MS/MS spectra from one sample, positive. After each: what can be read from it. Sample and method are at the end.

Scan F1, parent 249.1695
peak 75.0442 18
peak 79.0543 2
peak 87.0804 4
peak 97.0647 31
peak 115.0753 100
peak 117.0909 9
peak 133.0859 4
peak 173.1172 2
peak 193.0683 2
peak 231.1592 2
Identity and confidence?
C12H25O5+; most likely C12H24O5 as [M+H]+. No structure assigned. Retention 4.5 min.
Annotated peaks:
  117.0909 C6H13O2+
  115.0753 C6H11O2+
  97.0647 C6H9O+
  75.0442 C3H7O2+

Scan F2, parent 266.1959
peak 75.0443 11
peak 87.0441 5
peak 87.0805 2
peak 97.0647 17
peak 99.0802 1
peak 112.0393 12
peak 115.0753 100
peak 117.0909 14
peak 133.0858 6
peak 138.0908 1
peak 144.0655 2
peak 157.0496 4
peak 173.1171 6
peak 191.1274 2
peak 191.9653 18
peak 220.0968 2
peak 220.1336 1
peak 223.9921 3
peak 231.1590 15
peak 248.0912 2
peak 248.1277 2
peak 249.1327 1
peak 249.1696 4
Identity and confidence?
C12H28NO5+; most likely C12H24O5 as [M+NH4]+. No structure assigned. Retention 4.5 min.
Annotated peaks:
  249.1696 C12H25O5+
  231.1590 C12H23O4+
  173.1171 C9H17O3+
  133.0858 C6H13O3+
  117.0909 C6H13O2+
  115.0753 C6H11O2+
  97.0647 C6H9O+
  87.0441 C4H7O2+
  75.0443 C3H7O2+

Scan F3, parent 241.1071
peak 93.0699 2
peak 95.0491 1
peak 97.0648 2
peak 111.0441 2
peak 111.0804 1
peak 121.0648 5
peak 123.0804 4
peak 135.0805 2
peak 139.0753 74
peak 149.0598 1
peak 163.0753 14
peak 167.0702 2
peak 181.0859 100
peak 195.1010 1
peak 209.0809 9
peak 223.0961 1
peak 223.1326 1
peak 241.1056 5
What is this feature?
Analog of Papyracillic acid A (C=C1C(C)C(C)(O)OC12OC(=O)C=C2OC); mass difference +14.0157, +CH2. 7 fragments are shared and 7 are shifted. Ion C12H17O5+, neutral C12H16O5. The scaffold is a hypothesis. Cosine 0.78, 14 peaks. Retention 4.6 min.
Annotated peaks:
  241.1056 C12H17O5+ precursor
  223.0961 C12H15O4+
  209.0809 C11H13O4+
  195.1010 C11H15O3+
  181.0859 C10H13O3+
  167.0702 C9H11O3+
  163.0753 C10H11O2+
  149.0598 C9H9O2+
  139.0753 C8H11O2+
  135.0805 C9H11O+
  123.0804 C8H11O+
  121.0648 C8H9O+
  111.0804 C7H11O+
  111.0441 C6H7O2+
  97.0648 C6H9O+
  95.0491 C6H7O+
  93.0699 C7H9+

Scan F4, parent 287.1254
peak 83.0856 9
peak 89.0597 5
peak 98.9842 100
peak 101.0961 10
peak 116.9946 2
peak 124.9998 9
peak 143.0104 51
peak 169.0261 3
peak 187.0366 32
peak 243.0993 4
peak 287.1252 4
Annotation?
C12H24KO5+; most likely C12H24O5 as [M+K]+. No structure assigned. Another ion of the same compound would help confirm this. Retention 4.6 min.
Annotated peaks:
  287.1252 C12H24KO5+ precursor
  243.0993 C10H20KO4+
  187.0366 C6H12KO4+
  143.0104 C4H8KO3+
  124.9998 C4H6KO2+
  101.0961 C6H13O+
  98.9842 C2H4KO2+
  89.0597 C4H9O2+
  83.0856 C6H11+

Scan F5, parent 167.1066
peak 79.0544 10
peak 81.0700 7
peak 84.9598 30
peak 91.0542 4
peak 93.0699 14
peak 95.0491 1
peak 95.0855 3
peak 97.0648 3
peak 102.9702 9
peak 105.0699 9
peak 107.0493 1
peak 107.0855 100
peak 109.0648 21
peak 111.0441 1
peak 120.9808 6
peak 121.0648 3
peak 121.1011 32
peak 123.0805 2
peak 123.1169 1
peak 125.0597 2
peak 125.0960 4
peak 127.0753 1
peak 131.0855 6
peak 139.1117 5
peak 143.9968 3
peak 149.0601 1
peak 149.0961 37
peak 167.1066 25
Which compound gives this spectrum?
Composition C10H15O2+; not identified further. Possibly formed in the source. Retention 4.6 min.
Annotated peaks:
  167.1066 C10H15O2+ precursor
  149.0961 C10H13O+
  139.1117 C9H15O+
  131.0855 C10H11+
  121.1011 C9H13+
  109.0648 C7H9O+
  107.0855 C8H11+
  105.0699 C8H9+
  93.0699 C7H9+
  81.0700 C6H9+
  79.0544 C6H7+

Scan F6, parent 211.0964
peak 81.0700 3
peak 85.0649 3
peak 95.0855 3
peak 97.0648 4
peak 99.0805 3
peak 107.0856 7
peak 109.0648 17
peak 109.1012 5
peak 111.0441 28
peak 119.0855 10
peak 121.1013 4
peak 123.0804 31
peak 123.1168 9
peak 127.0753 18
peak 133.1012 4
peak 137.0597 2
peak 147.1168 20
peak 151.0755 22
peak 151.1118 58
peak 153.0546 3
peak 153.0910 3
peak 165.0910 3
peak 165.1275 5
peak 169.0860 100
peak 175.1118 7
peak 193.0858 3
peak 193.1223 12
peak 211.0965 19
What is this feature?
Composition C11H15O4+; not identified further. Retention 4.7 min.
Annotated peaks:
  211.0965 C11H15O4+ precursor
  169.0860 C9H13O3+
  151.0755 C9H11O2+
  127.0753 C7H11O2+
  123.1168 C9H15+
  123.0804 C8H11O+
  119.0855 C9H11+
  111.0441 C6H7O2+
  109.1012 C8H13+
  109.0648 C7H9O+
  107.0856 C8H11+

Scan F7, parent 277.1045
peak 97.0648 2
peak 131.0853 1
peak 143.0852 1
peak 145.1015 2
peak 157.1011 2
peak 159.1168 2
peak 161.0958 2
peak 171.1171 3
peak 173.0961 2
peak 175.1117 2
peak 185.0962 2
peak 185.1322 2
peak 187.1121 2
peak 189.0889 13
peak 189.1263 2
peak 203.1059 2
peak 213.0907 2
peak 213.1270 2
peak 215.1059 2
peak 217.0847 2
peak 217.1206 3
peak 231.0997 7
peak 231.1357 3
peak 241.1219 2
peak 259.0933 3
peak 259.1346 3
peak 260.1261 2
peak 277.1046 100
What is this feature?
C13H18NaO5+; most likely C13H18O5 as [M+Na]+. No structure assigned. Retention 4.7 min.
Annotated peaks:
  277.1046 C13H18NaO5+ precursor
  259.0933 C13H16NaO4+
  231.0997 C12H16NaO3+
  203.1059 C13H15O2+
  189.0889 C10H14NaO2+
  185.0962 C13H13O+
  175.1117 C12H15O+
  173.0961 C12H13O+
  161.0958 C11H13O+
  159.1168 C12H15+
  157.1011 C12H13+
  145.1015 C11H13+
  143.0852 C11H11+
  131.0853 C10H11+
  97.0648 C6H9O+

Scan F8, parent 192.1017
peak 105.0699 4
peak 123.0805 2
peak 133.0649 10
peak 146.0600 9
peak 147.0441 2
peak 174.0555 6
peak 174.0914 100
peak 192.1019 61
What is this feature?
Composition C11H14NO2+; not identified further. Retention 4.8 min.
Annotated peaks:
  192.1019 C11H14NO2+ precursor
  174.0914 C11H12NO+
  146.0600 C9H8NO+
  133.0649 C9H9O+

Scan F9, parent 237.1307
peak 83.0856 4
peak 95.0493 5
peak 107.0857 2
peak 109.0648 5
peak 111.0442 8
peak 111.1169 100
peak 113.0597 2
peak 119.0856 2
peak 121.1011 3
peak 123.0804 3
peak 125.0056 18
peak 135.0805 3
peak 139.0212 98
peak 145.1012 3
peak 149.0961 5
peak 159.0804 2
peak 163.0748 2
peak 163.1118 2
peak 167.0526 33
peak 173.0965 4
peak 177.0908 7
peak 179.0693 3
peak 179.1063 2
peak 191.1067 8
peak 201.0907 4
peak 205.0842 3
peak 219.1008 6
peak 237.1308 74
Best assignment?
Composition C14H21OS+; not identified further. Retention 4.8 min.
Annotated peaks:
  237.1308 C14H21OS+ precursor
  173.0965 C12H13O+
  167.0526 C9H11OS+
  149.0961 C10H13O+
  139.0212 C7H7OS+
  125.0056 C6H5OS+
  111.1169 C8H15+
  109.0648 C7H9O+
  95.0493 C6H7O+

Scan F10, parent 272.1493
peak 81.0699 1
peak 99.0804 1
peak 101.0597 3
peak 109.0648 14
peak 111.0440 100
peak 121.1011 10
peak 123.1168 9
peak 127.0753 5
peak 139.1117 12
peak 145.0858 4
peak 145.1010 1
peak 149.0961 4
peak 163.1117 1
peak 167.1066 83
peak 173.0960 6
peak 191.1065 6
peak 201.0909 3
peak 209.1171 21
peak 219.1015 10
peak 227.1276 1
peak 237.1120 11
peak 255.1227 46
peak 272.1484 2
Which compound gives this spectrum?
C13H22NO5+; most likely C13H18O5 as [M+NH4]+. No structure assigned. Retention 4.8 min.
Annotated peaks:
  272.1484 C13H22NO5+ precursor
  255.1227 C13H19O5+
  237.1120 C13H17O4+
  219.1015 C13H15O3+
  209.1171 C12H17O3+
  191.1065 C12H15O2+
  173.0960 C12H13O+
  167.1066 C10H15O2+
  149.0961 C10H13O+
  139.1117 C9H15O+
  127.0753 C7H11O2+
  123.1168 C9H15+
  121.1011 C9H13+
  111.0440 C6H7O2+
  109.0648 C7H9O+

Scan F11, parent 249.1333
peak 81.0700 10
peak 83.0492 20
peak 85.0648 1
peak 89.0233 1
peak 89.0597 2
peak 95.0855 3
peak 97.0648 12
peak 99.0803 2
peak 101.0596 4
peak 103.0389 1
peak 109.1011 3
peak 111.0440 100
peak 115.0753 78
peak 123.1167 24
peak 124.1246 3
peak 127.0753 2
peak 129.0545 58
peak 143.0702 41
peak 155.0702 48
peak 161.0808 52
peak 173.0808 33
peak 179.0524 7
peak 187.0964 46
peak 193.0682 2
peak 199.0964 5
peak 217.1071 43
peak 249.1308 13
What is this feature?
C11H21O6+; most likely C11H20O6 as [M+H]+. No structure assigned. Retention 4.8 min.
Annotated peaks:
  249.1308 C11H21O6+ precursor
  217.1071 C10H17O5+
  199.0964 C10H15O4+
  187.0964 C9H15O4+
  173.0808 C8H13O4+
  161.0808 C7H13O4+
  155.0702 C8H11O3+
  143.0702 C7H11O3+
  129.0545 C6H9O3+
  123.1167 C9H15+
  115.0753 C6H11O2+
  111.0440 C6H7O2+
  101.0596 C5H9O2+
  97.0648 C6H9O+
  83.0492 C5H7O+
  81.0700 C6H9+
Candidates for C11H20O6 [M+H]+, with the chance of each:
  13% 6-O-[2-(2-hydroxyethoxy)ethyl] 1-O-methyl hexanedioate, COC(=O)CCCCC(=O)OCCOCCO (in silico)
  4% O=C(O)CCCCCC(=O)OCCOCCO (in silico)
  83% not listed

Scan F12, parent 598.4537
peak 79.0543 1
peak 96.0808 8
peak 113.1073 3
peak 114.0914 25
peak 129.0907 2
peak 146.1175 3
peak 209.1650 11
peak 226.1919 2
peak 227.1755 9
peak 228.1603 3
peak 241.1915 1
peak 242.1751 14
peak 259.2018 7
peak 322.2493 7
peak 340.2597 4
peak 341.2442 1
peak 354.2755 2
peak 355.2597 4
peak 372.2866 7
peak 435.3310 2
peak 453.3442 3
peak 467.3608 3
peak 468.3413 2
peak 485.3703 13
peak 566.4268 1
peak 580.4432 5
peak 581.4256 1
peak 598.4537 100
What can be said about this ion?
C31H60N5O6+; most likely C31H59N5O6 as [M+H]+. No structure assigned. Retention 5.1 min.
Annotated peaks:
  598.4537 C31H60N5O6+ precursor
  581.4256 C31H57N4O6+
  580.4432 C31H58N5O5+
  566.4268 C30H56N5O5+
  485.3703 C25H49N4O5+
  453.3442 C24H45N4O4+
  355.2597 C19H35N2O4+
  354.2755 C19H36N3O3+
  341.2442 C18H33N2O4+
  340.2597 C18H34N3O3+
  322.2493 C18H32N3O2+
  259.2018 C13H27N2O3+
  242.1751 C13H24NO3+
  241.1915 C13H25N2O2+
  228.1603 C12H22NO3+
  227.1755 C12H23N2O2+
  226.1919 C12H24N3O+
  209.1650 C12H21N2O+
  146.1175 C7H16NO2+
  129.0907 C7H13O2+
  114.0914 C6H12NO+
  113.1073 C6H13N2+
  96.0808 C6H10N+
Candidates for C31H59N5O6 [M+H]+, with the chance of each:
  18% COC(=O)CCCCCNC(=O)CCCCCNC(=O)CCCCCNC(=O)CCCCCNC(=O)CCCCCN (in silico)
  82% not listed

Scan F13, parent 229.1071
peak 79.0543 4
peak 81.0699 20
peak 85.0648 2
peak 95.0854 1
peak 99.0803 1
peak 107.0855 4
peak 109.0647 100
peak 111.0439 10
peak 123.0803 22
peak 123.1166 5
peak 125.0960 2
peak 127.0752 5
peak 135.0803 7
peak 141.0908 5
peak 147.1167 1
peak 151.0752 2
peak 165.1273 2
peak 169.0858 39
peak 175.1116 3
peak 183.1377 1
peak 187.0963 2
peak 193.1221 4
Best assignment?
C11H17O5+; most likely C11H16O5 as [M+H]+. No structure assigned. Retention 5.2 min.
Annotated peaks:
  169.0858 C9H13O3+
  141.0908 C8H13O2+
  135.0803 C9H11O+
  127.0752 C7H11O2+
  123.1166 C9H15+
  123.0803 C8H11O+
  111.0439 C6H7O2+
  109.0647 C7H9O+
  107.0855 C8H11+
  81.0699 C6H9+

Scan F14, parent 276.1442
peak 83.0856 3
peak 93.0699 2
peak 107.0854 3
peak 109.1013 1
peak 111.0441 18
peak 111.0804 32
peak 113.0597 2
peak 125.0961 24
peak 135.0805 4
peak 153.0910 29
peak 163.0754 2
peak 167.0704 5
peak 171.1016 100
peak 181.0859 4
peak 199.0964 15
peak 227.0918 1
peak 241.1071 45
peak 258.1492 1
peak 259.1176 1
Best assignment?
Composition C12H22NO6+; not identified further. Retention 5.3 min.
Annotated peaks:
  241.1071 C12H17O5+
  199.0964 C10H15O4+
  181.0859 C10H13O3+
  171.1016 C9H15O3+
  167.0704 C9H11O3+
  153.0910 C9H13O2+
  135.0805 C9H11O+
  125.0961 C8H13O+
  111.0804 C7H11O+
  111.0441 C6H7O2+

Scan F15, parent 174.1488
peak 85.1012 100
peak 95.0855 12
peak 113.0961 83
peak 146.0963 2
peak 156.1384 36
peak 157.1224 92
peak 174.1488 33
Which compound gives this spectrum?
C9H20NO2+; most likely C9H19NO2 as [M+H]+. No structure assigned. Retention 5.3 min.
Annotated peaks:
  174.1488 C9H20NO2+ precursor
  157.1224 C9H17O2+
  156.1384 C9H18NO+
  113.0961 C7H13O+
  95.0855 C7H11+
  85.1012 C6H13+
Candidates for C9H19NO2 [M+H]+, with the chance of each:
  18% N-(2-hydroxyethyl)heptanamide, CCCCCCC(=O)NCCO
  13% 2-aminoethyl heptanoate, CCCCCCC(=O)OCCN
  69% not listed

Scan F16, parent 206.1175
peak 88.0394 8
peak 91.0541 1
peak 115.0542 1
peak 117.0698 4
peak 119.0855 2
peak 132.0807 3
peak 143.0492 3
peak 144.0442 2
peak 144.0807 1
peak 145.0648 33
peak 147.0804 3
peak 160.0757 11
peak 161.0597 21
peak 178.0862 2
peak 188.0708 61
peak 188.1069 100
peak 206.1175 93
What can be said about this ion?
Composition C12H16NO2+; not identified further. Possibly formed in the source. Retention 5.5 min.
Annotated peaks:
  206.1175 C12H16NO2+ precursor
  188.1069 C12H14NO+
  161.0597 C10H9O2+
  160.0757 C10H10NO+
  145.0648 C10H9O+
  117.0698 C9H9+
  88.0394 C3H6NO2+

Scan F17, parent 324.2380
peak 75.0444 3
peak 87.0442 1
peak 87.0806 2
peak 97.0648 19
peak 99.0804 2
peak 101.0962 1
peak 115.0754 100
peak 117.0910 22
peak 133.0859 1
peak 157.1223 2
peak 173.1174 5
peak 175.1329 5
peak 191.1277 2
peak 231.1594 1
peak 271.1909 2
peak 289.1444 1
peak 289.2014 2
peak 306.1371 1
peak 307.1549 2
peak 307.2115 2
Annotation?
C15H34NO6+; most likely C15H30O6 as [M+NH4]+. No structure assigned. Retention 5.5 min.
Annotated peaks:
  175.1329 C9H19O3+
  173.1174 C9H17O3+
  117.0910 C6H13O2+
  115.0754 C6H11O2+
  97.0648 C6H9O+

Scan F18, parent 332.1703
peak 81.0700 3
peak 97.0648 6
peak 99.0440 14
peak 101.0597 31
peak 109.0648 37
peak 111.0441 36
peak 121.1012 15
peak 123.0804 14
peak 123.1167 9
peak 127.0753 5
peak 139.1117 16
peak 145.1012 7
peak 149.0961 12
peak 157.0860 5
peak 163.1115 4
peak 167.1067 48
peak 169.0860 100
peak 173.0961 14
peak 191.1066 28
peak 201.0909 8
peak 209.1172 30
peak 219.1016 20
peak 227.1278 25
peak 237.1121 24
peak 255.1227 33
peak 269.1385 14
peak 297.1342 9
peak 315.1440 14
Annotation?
C15H26NO7+; most likely C15H22O7 as [M+NH4]+. No structure assigned. Retention 5.6 min.
Annotated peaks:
  315.1440 C15H23O7+
  297.1342 C15H21O6+
  269.1385 C14H21O5+
  255.1227 C13H19O5+
  237.1121 C13H17O4+
  227.1278 C12H19O4+
  219.1016 C13H15O3+
  209.1172 C12H17O3+
  201.0909 C13H13O2+
  191.1066 C12H15O2+
  173.0961 C12H13O+
  169.0860 C9H13O3+
  167.1067 C10H15O2+
  163.1115 C11H15O+
  157.0860 C8H13O3+
  149.0961 C10H13O+
  145.1012 C11H13+
  139.1117 C9H15O+
  127.0753 C7H11O2+
  123.1167 C9H15+
  123.0804 C8H11O+
  121.1012 C9H13+
  111.0441 C6H7O2+
  109.0648 C7H9O+
  101.0597 C5H9O2+
  99.0440 C5H7O2+
  97.0648 C6H9O+

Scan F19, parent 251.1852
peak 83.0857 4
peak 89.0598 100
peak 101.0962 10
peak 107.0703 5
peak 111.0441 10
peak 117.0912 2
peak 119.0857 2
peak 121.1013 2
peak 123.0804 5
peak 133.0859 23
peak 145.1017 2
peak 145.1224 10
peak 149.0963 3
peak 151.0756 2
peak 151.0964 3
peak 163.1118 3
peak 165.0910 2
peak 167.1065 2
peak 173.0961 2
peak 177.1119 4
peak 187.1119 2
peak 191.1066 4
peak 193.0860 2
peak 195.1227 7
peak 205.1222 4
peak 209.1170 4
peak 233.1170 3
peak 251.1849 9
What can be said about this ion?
[M+H]+ of C12H26O5. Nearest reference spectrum Tetraethyleneglycol monobutyl ether, CCCCOCCOCCOCCOCCO; the fit is partial, so an isomer is as likely. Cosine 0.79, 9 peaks. Retention 5.6 min.
Annotated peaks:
  251.1849 C12H27O5+ precursor
  195.1227 C8H19O5+
  177.1119 C8H17O4+
  151.0964 C6H15O4+
  145.1224 C8H17O2+
  133.0859 C6H13O3+
  117.0912 C6H13O2+
  107.0703 C4H11O3+
  101.0962 C6H13O+
  89.0598 C4H9O2+
  83.0857 C6H11+

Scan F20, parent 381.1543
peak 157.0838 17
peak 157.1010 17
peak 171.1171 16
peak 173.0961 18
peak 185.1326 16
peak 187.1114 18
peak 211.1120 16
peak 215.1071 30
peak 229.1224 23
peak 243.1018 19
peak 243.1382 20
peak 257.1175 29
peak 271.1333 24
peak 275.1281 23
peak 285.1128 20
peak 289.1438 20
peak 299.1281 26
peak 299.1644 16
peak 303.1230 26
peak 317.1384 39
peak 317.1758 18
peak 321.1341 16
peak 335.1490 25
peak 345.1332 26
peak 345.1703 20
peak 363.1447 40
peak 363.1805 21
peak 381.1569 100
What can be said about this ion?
Unassigned. Retention 5.7 min.

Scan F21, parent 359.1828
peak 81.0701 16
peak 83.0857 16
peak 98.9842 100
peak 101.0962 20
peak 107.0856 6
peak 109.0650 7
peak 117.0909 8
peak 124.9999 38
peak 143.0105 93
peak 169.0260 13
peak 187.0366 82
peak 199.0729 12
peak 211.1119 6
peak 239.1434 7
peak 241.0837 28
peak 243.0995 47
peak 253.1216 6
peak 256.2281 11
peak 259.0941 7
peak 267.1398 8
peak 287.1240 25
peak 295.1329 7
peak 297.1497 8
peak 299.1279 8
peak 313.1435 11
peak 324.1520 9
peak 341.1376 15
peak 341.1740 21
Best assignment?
C14H32O8P+; most likely C14H31O8P as [M+H]+. No structure assigned. Retention 5.7 min.
Annotated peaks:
  259.0941 C8H20O7P+
  243.0995 C8H20O6P+
  241.0837 C8H18O6P+
  199.0729 C6H16O5P+
  187.0366 C4H12O6P+
  169.0260 C4H10O5P+
  143.0105 C2H8O5P+
  124.9999 C2H6O4P+
  117.0909 C6H13O2+
  109.0650 C7H9O+
  107.0856 C8H11+
  101.0962 C6H13O+
  98.9842 H4O4P+
  83.0857 C6H11+
  81.0701 C6H9+

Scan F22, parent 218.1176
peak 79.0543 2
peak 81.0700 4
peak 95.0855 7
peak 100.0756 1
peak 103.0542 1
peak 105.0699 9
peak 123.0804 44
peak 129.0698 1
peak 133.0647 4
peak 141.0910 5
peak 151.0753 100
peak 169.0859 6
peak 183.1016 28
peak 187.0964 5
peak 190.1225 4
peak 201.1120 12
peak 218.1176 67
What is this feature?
Composition C13H16NO2+; not identified further. Retention 5.8 min.
Annotated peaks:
  218.1176 C13H16NO2+ precursor
  190.1225 C12H16NO+
  151.0753 C9H11O2+
  141.0910 C8H13O2+
  123.0804 C8H11O+
  105.0699 C8H9+
  95.0855 C7H11+

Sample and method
Source given for the study: environmental samples
Mass spectrometer: Q Exactive
Preparation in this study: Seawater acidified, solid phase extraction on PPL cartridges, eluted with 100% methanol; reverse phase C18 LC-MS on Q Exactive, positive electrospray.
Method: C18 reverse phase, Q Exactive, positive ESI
Extract: solid phase extraction (PPL), methanol
Material: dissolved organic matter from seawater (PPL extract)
Project: Lab ETNP 2017 and 2018
MassIVE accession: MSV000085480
